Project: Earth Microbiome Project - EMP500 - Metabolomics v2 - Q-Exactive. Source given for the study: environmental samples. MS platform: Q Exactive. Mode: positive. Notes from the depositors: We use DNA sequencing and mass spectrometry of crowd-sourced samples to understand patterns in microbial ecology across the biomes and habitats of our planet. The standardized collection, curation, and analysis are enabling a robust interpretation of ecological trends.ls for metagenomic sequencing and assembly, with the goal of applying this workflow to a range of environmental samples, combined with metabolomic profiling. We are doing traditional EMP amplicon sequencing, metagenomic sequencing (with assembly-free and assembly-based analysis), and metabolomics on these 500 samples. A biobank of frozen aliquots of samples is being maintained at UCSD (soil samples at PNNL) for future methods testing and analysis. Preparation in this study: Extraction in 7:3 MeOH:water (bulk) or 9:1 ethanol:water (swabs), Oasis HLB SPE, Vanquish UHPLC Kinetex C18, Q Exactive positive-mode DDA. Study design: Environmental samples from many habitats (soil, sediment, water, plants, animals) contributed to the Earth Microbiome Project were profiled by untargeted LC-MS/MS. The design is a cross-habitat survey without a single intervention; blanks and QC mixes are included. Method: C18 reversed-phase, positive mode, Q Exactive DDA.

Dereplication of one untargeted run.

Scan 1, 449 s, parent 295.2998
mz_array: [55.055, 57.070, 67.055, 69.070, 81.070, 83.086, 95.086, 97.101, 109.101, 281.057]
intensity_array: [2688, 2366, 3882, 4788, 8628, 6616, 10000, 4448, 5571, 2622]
annotation: ["C4H7+", "C4H9+", "C5H7+", "C5H9+", "C6H9+", "C6H11+", "C7H11+", "C7H13+", "C8H13+", null]
Result: The ion is C20H39O+. Estimated probability 0.99.

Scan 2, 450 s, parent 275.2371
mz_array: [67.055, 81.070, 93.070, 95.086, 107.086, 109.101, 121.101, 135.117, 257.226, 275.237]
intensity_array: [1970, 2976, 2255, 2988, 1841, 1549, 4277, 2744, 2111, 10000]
annotation: ["C5H7+", "C6H9+", "C7H9+", "C7H11+", "C8H11+", "C8H13+", null, null, "C19H29+", "precursor"]
Result: The ion is C19H31O+. Estimated probability 1.00.

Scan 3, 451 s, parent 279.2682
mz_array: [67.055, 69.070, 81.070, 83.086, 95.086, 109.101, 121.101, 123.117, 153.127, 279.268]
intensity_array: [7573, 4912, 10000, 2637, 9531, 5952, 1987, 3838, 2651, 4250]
annotation: ["C5H7+", "C5H9+", "C6H9+", "C6H11+", "C7H11+", "C8H13+", null, "C9H15+", "C10H17O+", "precursor"]
Result: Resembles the [M+H-H2O]+ spectrum of FA 20:2;O (m/z 307.2632); the precursor differs by -CO. That gives C19H35O+. The formula is firmer than the structure.

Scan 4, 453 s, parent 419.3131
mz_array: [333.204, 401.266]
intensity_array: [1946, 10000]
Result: Not annotated.

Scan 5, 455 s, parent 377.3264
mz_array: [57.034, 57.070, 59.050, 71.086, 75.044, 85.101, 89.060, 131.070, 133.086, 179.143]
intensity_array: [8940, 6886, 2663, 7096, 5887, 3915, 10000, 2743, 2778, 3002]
annotation: ["C3H5O+", "C4H9+", "C3H7O+", "C5H11+", "C3H7O2+", "C6H13+", null, "C6H11O3+", null, "C12H19O+"]
Result: C21H45O5+; most likely C21H44O5 as [M+H]+. No structure assigned. Likely class: Glycerolipids. Estimated probability 0.92.
Possible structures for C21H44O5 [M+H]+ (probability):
  3-(2-methoxy-3-tetradecoxypropoxy)propane-1,2-diol, CCCCCCCCCCCCCCOCC(COCC(O)CO)OC: 0.08
  CCCCCCCCCCCCCCCOCC(O)COCC(O)CO (in silico): 0.07
  3-(1-methoxy-3-tetradecoxypropan-2-yl)oxypropane-1,2-diol, CCCCCCCCCCCCCCOCC(COC)OCC(O)CO: 0.04
  CC(C)CCCC(C)CCCC(C)CCOCC(O)COCC(O)CO (in silico): 0.03
  something else: 0.78

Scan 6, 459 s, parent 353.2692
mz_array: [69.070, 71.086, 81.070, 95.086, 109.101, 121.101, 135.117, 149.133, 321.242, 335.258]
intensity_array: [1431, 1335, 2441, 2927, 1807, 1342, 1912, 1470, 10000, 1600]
annotation: ["C5H9+", "C5H11+", "C6H9+", "C7H11+", "C8H13+", null, null, "C11H17+", "C20H33O3+", null]
Result: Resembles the [M+H-H2O]+ spectrum of FA 18:1;O methyl ester (m/z 295.2632); the precursor differs by +C2H2O2. That gives C21H37O4+. The formula is firmer than the structure.

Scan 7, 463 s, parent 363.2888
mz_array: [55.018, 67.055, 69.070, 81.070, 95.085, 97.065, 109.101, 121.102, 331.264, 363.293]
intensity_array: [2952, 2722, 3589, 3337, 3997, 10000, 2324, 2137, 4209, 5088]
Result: Unknown.

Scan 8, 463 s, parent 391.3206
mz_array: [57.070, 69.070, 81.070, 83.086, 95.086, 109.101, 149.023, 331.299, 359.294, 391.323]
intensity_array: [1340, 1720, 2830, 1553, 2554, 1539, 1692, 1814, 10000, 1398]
annotation: ["C4H9+", "C5H9+", "C6H9+", "C6H11+", "C7H11+", "C8H13+", null, "C23H39O+", "C24H39O2+", "precursor"]
Result: The ion is C25H43O3+. Estimated probability 0.97.

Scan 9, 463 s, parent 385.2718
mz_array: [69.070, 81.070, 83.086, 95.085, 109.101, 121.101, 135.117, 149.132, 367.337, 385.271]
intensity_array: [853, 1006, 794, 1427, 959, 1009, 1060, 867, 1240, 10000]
annotation: ["C5H9+", "C6H9+", "C6H11+", "C7H11+", "C8H13+", null, null, "C11H17+", null, "precursor"]
Result: The ion is C23H38NaO3+. This ion alone may not settle the call. Estimated probability 0.98.

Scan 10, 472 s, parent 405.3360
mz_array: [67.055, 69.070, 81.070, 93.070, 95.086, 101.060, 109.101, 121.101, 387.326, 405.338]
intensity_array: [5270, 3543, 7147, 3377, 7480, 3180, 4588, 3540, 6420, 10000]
annotation: ["C5H7+", "C5H9+", "C6H9+", "C7H9+", "C7H11+", "C5H9O2+", "C8H13+", null, "C26H43O2+", "precursor"]
Result: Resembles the [M+H]+ spectrum of FA 20:4;O (m/z 321.2424); the precursor differs by +C6H12. Formula C26H44O3, [M+H]+. Most simply C6H12 more (longer chain), position undetermined. The scaffold is a hypothesis.

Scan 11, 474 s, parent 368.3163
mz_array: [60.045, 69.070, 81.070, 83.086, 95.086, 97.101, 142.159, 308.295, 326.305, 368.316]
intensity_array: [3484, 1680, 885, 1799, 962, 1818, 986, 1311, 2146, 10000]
annotation: ["C2H6NO+", "C5H9+", "C6H9+", "C6H11+", "C7H11+", "C7H13+", "C9H20N+", "C20H38NO+", "C20H40NO2+", "precursor"]
Result: The ion is C22H42NO3+. Estimated probability 0.98.

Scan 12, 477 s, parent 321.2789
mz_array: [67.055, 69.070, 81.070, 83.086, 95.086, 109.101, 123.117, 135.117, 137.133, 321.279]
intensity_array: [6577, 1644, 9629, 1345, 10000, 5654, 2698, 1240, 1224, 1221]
annotation: ["C5H7+", "C5H9+", "C6H9+", "C6H11+", "C7H11+", "C8H13+", "C9H15+", null, "C10H17+", "precursor"]
Result: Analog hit: FA 20:2;O | [M+H-H2O]+ | delta +14.0157 | +CH2. Ion formula C21H37O2+. Likely change: one more CH2 (methylated form or homolog).

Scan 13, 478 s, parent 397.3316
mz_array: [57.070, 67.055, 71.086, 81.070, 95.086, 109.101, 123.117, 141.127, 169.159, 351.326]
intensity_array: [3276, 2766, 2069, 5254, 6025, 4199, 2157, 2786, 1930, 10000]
annotation: ["C4H9+", "C5H7+", "C5H11+", "C6H9+", "C7H11+", "C8H13+", "C9H15+", "C9H17O+", "C11H21O+", null]
Result: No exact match. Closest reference: MG 18:1 ([M+H-H2O]+ 339.2894), shifted by +58.0419 (+C3H6O). That gives C24H45O4+. The scaffold is a hypothesis.

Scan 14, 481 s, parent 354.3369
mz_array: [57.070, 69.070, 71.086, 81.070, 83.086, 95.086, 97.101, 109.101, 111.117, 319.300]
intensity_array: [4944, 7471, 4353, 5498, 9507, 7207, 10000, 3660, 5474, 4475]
annotation: ["C4H9+", "C5H9+", "C5H11+", "C6H9+", "C6H11+", "C7H11+", "C7H13+", "C8H13+", "C8H15+", "C22H39O+"]
Result: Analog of FA 22:1 amide; mass difference +15.9949, +O. Likely C22H43NO2, observed as [M+H]+. The scaffold is a hypothesis.

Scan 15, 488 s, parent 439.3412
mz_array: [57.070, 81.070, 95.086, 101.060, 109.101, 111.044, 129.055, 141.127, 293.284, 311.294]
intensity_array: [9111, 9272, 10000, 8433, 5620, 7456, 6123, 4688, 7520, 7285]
annotation: ["C4H9+", "C6H9+", "C7H11+", "C5H9O2+", "C8H13+", "C6H7O2+", "C6H9O3+", "C9H17O+", "C20H37O+", "C20H39O2+"]
Result: Ion C26H47O5+; neutral C26H46O5, RDBE 4; structure open.

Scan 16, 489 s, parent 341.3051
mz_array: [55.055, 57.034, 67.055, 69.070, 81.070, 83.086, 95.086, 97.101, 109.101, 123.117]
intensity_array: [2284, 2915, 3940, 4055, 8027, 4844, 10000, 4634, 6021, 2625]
annotation: ["C4H7+", "C3H5O+", "C5H7+", "C5H9+", "C6H9+", "C6H11+", "C7H11+", "C7H13+", "C8H13+", "C9H15+"]
Result: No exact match. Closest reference: MG 18:1 ([M+H-H2O]+ 339.2894), shifted by +2.0157 (+H2). Ion formula C21H41O3+. Likely change: two more hydrogens (a reduced form). The formula is firmer than the structure.

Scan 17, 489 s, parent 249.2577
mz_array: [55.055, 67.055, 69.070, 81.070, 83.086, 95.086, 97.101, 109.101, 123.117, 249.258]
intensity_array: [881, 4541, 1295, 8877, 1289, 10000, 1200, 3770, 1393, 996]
annotation: ["C4H7+", "C5H7+", "C5H9+", "C6H9+", "C6H11+", "C7H11+", "C7H13+", "C8H13+", "C9H15+", "precursor"]
Result: The ion is C18H33+. Estimated probability 1.00.

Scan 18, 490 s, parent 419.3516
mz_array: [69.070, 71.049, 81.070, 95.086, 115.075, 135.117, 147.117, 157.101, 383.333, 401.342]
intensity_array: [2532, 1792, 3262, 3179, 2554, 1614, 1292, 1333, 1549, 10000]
annotation: ["C5H9+", "C4H7O+", "C6H9+", "C7H11+", "C6H11O2+", null, null, "C12H13+", null, "C27H45O2+"]
Result: C27H47O3+; most likely C27H46O3 as [M+H]+. No structure assigned. Likely class: Steroids and steroid derivatives. Estimated probability 0.92.

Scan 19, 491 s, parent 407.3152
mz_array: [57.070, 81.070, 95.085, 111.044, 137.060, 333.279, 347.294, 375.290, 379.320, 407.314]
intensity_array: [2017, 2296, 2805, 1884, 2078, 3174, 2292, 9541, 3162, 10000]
annotation: ["C4H9+", "C6H9+", "C7H11+", "C6H7O2+", "C8H9O2+", "C22H37O2+", "C23H39O2+", "C24H39O3+", "C24H43O3+", "precursor"]
Result: Tentative composition C25H43O4+. Estimated probability 0.53.

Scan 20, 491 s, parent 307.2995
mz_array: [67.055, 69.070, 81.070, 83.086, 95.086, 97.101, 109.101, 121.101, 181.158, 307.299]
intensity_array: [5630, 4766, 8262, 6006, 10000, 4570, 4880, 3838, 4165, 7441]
annotation: ["C5H7+", "C5H9+", "C6H9+", "C6H11+", "C7H11+", "C7H13+", "C8H13+", null, "C12H21O+", "precursor"]
Result: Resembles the [M+H-H2O]+ spectrum of FA 18:1 (m/z 265.2526); the precursor differs by +C3H6. That gives C21H39O+. Reads as C3H6 more (longer chain). The link is tentative.

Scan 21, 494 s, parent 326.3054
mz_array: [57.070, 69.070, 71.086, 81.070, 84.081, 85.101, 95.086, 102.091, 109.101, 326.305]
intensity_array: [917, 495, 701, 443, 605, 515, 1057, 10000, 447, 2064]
annotation: ["C4H9+", "C5H9+", "C5H11+", "C6H9+", "C5H10N+", "C6H13+", "C7H11+", "C5H12NO+", "C8H13+", "precursor"]
Result: The ion is C20H40NO2+. Estimated probability 1.00.

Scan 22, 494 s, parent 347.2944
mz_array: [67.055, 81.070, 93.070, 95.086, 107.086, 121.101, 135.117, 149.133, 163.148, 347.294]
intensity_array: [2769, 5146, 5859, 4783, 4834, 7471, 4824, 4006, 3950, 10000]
annotation: ["C5H7+", "C6H9+", "C7H9+", "C7H11+", "C8H11+", null, null, "C11H17+", "C12H19+", "precursor"]
Result: The ion is C23H39O2+. Estimated probability 0.99. Co-elutes with 19, which gives this ion as a fragment: possibly formed in the source.

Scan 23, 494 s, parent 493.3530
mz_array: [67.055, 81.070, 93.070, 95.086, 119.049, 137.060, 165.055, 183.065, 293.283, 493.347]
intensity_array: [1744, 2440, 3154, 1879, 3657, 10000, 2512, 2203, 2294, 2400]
annotation: ["C5H7+", "C6H9+", "C7H9+", "C7H11+", "C8H7O+", "C8H9O2+", "C9H9O3+", "C9H11O4+", "C20H37O+", "precursor"]
Result: Level 4: C29H49O6+.

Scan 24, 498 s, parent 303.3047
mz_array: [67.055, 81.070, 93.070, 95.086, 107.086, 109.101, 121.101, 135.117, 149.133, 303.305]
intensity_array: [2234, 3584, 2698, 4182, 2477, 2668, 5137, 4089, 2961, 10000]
annotation: ["C5H7+", "C6H9+", "C7H9+", "C7H11+", "C8H11+", "C8H13+", null, null, "C11H17+", "precursor"]
Result: The ion is C22H39+. Estimated probability 0.98.

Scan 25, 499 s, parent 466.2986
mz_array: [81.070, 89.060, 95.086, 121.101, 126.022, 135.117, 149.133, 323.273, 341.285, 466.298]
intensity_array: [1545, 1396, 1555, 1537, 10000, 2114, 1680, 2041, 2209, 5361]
annotation: ["C6H9+", null, "C7H11+", null, "C2H8NO3S+", null, "C11H17+", "C24H35+", "C24H37O+", "precursor"]
Result: Neutral formula C26H45NO5S ([M+H-H2O]+); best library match Taurolithocholic acid, SMILES S(=O)(=O)(O)CCNC(=O)CCC(C)C1CCC2C3CCC4CC(O)CCC4(C)C3CCC12C. (Lipids and lipid-like molecules > Steroids and steroid derivatives)

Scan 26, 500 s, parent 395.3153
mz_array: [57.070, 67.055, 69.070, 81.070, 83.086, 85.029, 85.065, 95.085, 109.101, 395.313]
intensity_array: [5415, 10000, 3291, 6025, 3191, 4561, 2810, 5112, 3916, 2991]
annotation: ["C4H9+", "C5H7+", "C5H9+", "C6H9+", "C6H11+", "C4H5O2+", "C5H9O+", "C7H11+", "C8H13+", "precursor"]
Result: The ion is C24H43O4+. Estimated probability 0.93.

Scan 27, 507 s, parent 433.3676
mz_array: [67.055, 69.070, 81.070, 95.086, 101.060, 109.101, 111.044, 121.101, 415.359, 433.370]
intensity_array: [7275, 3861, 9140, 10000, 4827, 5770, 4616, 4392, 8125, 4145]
annotation: ["C5H7+", "C5H9+", "C6H9+", "C7H11+", "C5H9O2+", "C8H13+", "C6H7O2+", null, null, "precursor"]
Result: The ion is C28H49O3+. Estimated probability 0.99.

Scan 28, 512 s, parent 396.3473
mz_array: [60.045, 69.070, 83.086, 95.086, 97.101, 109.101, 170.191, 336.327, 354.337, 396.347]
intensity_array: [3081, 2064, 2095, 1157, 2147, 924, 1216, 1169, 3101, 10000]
annotation: ["C2H6NO+", "C5H9+", "C6H11+", "C7H11+", "C7H13+", "C8H13+", "C11H24N+", null, "C22H44NO2+", "precursor"]
Result: The ion is C24H46NO3+. Estimated probability 0.99.

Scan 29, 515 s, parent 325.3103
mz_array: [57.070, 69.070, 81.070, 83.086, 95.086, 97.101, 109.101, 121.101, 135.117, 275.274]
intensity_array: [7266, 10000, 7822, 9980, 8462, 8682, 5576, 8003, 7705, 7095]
annotation: ["C4H9+", "C5H9+", "C6H9+", "C6H11+", "C7H11+", "C7H13+", "C8H13+", null, null, "C20H35+"]
Result: The ion is C21H41O2+. Likely class: Fatty Acyls. Estimated probability 1.00.

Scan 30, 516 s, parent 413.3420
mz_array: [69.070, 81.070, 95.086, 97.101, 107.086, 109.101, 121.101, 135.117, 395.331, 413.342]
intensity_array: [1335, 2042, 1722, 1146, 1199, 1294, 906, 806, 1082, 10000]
annotation: ["C5H9+", "C6H9+", "C7H11+", "C7H13+", "C8H11+", "C8H13+", null, null, "C28H43O+", "precursor"]
Result: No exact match. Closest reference: Ergosterol peroxide, CC(C)C(C)C=CC(C)C1CCC2C1(C)CCC1C23C=CC2(CC(O)CCC12C)OO3 ([M+H]+ 429.3363), shifted by -15.9949 (-O). Formula C28H44O2, [M+H]+. Likely change: one oxygen fewer (a deoxy form). Treat the relationship as a lead only.
